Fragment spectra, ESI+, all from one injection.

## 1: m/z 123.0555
123.0556:100.0 C6H7N2O+ (precursor)
81.0449:48.8 C4H5N2+
95.0605:31.9 C5H7N2+
96.0445:11.4 C5H6NO+
105.0371:11.3
80.0497:11.1 C5H6N+
100.0244:3.3
99.0554:3.0
79.0180:2.5 C5H3O+
68.0498:2.4 C4H6N+
Identity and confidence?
Likely formula C6H6N2O ([M+H]+, ion C6H7N2O+). Retention 18 s.
Ranked candidates for C6H6N2O [M+H]+: 2-Acetylpyrazine, CC(=O)c1cnccn1 (18%); none of these (82%)

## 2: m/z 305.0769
172.0395:100.0 C10H6NO2+
305.0766:75.5 C14H13N2O6+ (precursor)
190.0504:42.5 C10H8NO3+
90.9767:30.6
144.0447:21.5 C9H6NO+
215.0820:19.4 C12H11N2O2+
199.0508:16.1 C11H7N2O2+
116.0499:15.4 C8H6N+
189.0666:13.4 C10H9N2O2+
191.0539:10.5
What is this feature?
Likely formula C14H12N2O6 ([M+H]+, ion C14H13N2O6+). Class: Carboxylic acids and derivatives. Retention 110 s.
Ranked candidates for C14H12N2O6 [M+H]+: 2-(2-oxo-1,2-dihydroquinoline-4-carboxamido)succinic acid, O=C(O)CC(NC(=O)c1cc(O)nc2ccccc12)C(=O)O (30%); none of these (70%)

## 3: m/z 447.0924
271.0602:100.0 C15H11O5+
272.0638:16.2
169.0860:12.4 C9H13O3+
74.0967:6.3
109.0650:5.9 C7H9O+
101.0599:5.8 C5H9O2+
123.0807:5.2 C8H11O+
97.0650:5.2 C6H9O+
113.0600:2.8
91.8889:2.8
Which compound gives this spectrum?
Likely formula C21H18O11 ([M+H]+, ion C21H19O11+). Class: Flavonoids. Retention 185 s.
Ranked candidates for C21H18O11 [M+H]+: apigenin-7-O-glucuronide, O=C(O)C1OC(Oc2cc(O)c3c(=O)cc(-c4ccc(O)cc4)oc3c2)C(O)C(O)C1O (7%); O=C(O)C1OC(Oc2ccc(-c3cc(=O)c4c(O)cc(O)cc4o3)cc2)C(O)C(O)C1O (3%); none of these (90%)

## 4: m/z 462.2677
126.0222:100.0 C2H8NO3S+
337.2526:52.7 C24H33O+
462.2672:31.1 C26H40NO4S+ (precursor)
209.1329:29.4 C16H17+
319.2422:28.7 C24H31+
227.1432:28.4 C16H19O+
208.0643:23.0 C7H14NO4S+
123.0807:20.4 C8H11O+
159.1169:18.2 C12H15+
213.1641:16.4 C16H21+
Annotation?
Tentative composition C26H40NO4S+. May be an in-source fragment. Retention 219 s.

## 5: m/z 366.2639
85.0285:100.0 C4H5O2+
366.2642:42.8 C21H36NO4+ (precursor)
60.0812:15.8 C3H10N+
81.0700:10.2 C6H9+
95.0856:9.6 C7H11+
121.1014:9.2 C9H13+
93.0700:9.0 C7H9+
107.0857:7.9 C8H11+
123.0807:6.7 C8H11O+
163.1486:6.5 C12H19+
What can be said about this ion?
CAR 14:3, C21H35NO4, [M+H]+; acylcarnitine by its class-specific fragments. Double-bond position and branching are not determined. Retention 254 s.

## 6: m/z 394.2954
85.0286:100.0 C4H5O2+
394.2954:45.3 C23H40NO4+ (precursor)
60.0813:19.1 C3H10N+
81.0701:18.5 C6H9+
95.0856:14.8 C7H11+
67.0546:13.7 C5H7+
109.1014:11.3 C8H13+
359.2176:6.2
144.1022:5.6 C7H14NO2+
123.1170:5.1 C9H15+
Annotation?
[M+H]+ of CAR 16:3, C23H39NO4 (rule-based lipid annotation). Retention 275 s.

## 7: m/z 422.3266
85.0285:100.0 C4H5O2+
422.3265:35.2 C25H44NO4+ (precursor)
81.0701:23.7 C6H9+
60.0812:20.8 C3H10N+
95.0856:20.4 C7H11+
67.0546:18.1 C5H7+
109.1014:12.9 C8H13+
123.1171:5.5 C9H15+
144.1022:4.4 C7H14NO2+
86.0319:4.2
Annotation?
[M+H]+ of CAR 18:3, C25H43NO4 (rule-based lipid annotation). Retention 297 s.

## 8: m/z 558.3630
123.0443:100.0 C7H7O2+
365.3049:32.0 C23H41O3+
91.8898:23.5
147.0444:20.9 C9H7O2+
90.9767:19.1
347.2953:18.5 C23H39O2+
226.9521:11.6
124.0480:9.5
494.9482:8.8
111.0807:7.9 C7H11O+
Annotation?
Likely formula C29H48O9 ([M+NH4]+, ion C29H52NO9+). Retention 311 s.

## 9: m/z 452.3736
85.0285:100.0 C4H5O2+
452.3723:21.8 C27H50NO4+ (precursor)
60.0812:18.7 C3H10N+
83.0857:8.1 C6H11+
69.0702:8.0 C5H9+
97.1012:6.1 C7H13+
386.1158:5.9
90.9766:5.4
91.8897:4.9
259.3131:4.9
Which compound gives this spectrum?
The ion is C27H50NO4+. Class: Fatty Acyls. Retention 334 s.

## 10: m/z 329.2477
329.2476:100.0 C22H33O2+ (precursor)
121.1014:36.3 C9H13+
81.0700:31.3 C6H9+
119.0858:30.2 C9H11+
93.0699:29.8 C7H9+
67.0547:28.9 C5H7+
133.1016:28.7 C10H13+
95.0857:27.0 C7H11+
107.0857:25.9 C8H11+
161.1325:25.5 C12H17+
Which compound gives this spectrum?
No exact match. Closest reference: 2-Androstenone, CC12CCC3C(CCC4CC=CCC43C)C1CCC2=O ([M+H]+ 273.2213), shifted by +56.0262 (+C3H4O). (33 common, 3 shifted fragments) That gives C22H32O2 ([M+H]+). The formula is firmer than the structure. Retention 391 s.

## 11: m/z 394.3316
86.0965:100.0 C5H12N+
132.1023:71.3 C6H14NO2+
195.1232:21.4
89.0597:19.6
133.0865:9.3
95.0857:7.2 C7H11+
91.8892:5.1
109.1014:4.6 C8H13+
81.0703:4.1 C6H9+
121.1015:3.9
What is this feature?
Likely formula C24H43NO3 ([M+H]+, ion C24H44NO3+). Class: Carboxylic acids and derivatives. Retention 398 s.

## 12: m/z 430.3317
120.0810:100.0 C8H10N+
119.0858:74.6 C9H11+
166.0865:67.7 C9H12NO2+
90.9767:32.2
135.0807:24.0 C9H11O+
226.9514:20.1
158.9641:19.8
107.0858:9.2 C8H11+
121.0846:8.6
167.0899:7.1
What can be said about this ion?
Likely formula C27H43NO3 ([M+H]+, ion C27H44NO3+). Class: Carboxylic acids and derivatives. Retention 417 s.

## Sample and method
Species: Mus musculus
MS platform: Q Exactive
Study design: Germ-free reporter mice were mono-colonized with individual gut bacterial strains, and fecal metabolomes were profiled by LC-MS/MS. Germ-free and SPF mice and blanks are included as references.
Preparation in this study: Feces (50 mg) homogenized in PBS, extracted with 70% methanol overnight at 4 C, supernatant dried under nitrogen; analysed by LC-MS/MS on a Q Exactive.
This injection: treatment: mono-colonized with Fusobacterium mortiforum; material: feces
Project: Mono-Colonized GF Reporter Mice
Repository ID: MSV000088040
